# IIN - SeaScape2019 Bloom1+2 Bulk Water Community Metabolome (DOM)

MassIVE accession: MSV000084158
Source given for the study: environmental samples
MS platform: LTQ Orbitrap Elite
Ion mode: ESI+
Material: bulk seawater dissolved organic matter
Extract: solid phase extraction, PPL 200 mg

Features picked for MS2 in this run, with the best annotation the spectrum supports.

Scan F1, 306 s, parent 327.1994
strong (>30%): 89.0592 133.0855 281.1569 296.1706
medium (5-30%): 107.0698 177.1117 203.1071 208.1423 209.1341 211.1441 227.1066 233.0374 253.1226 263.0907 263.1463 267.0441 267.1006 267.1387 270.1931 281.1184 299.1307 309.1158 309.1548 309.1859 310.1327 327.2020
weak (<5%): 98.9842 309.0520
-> heptaethylene glycol, OCCOCCOCCOCCOCCOCCOCCO; C14H30O8, [M+H]+. No standard was run. Class: Organooxygen compounds. Estimated probability 0.95.
Chance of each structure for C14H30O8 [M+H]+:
- heptaethylene glycol, OCCOCCOCCOCCOCCOCCOCCO, p=0.95
- none of these, p=0.05
Peak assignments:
- 89.0592: C4H9O2+ (*CCOCCO)
- 107.0698: C4H11O3+ (*OCCOCCO)
- 133.0855: C6H13O3+ (*CCOCCOCCO)
- 177.1117: C8H17O4+ (*CCOCCOCCOCCO)
- 327.2020: C14H31O8+ precursor

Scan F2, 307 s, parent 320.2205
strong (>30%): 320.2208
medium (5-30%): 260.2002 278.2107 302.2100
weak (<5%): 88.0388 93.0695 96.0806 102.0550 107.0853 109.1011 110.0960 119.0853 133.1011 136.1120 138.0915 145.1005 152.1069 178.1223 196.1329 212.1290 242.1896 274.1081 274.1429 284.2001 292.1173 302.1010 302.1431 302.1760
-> Composition C19H30NO3+; not identified further. Estimated probability 1.00.
Peak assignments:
- 110.0960: C7H12N+
- 136.1120: C9H14N+
- 152.1069: C9H14NO+
- 242.1896: C17H24N+
- 260.2002: C17H26NO+
- 278.2107: C17H28NO2+
- 302.2100: C19H28NO2+
- 320.2208: C19H30NO3+ precursor

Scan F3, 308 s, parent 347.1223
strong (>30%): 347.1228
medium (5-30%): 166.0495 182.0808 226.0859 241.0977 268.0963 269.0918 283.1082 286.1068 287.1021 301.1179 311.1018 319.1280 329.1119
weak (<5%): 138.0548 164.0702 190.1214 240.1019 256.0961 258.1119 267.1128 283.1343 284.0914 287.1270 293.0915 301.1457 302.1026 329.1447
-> C17H19N2O6+; most likely C17H18N2O6 as [M+H]+. No structure assigned. Estimated probability 0.80.
Peak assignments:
- 138.0548: C7H8NO2+
- 164.0702: C9H10NO2+
- 166.0495: C8H8NO3+
- 182.0808: C9H12NO3+
- 190.1214: C12H16NO+
- 226.0859: C14H12NO2+
- 240.1019: C15H14NO2+
- 256.0961: C15H14NO3+
- 258.1119: C15H16NO3+
- 267.1128: C16H15N2O2+
- 268.0963: C16H14NO3+
- 269.0918: C15H13N2O3+
- 284.0914: C16H14NO4+
- 286.1068: C16H16NO4+
- 287.1021: C15H15N2O4+
- 293.0915: C17H13N2O3+
- 301.1179: C16H17N2O4+
- 302.1026: C16H16NO5+
- 311.1018: C17H15N2O4+
- 319.1280: C16H19N2O5+
- 329.1119: C17H17N2O5+
- 347.1228: C17H19N2O6+ precursor
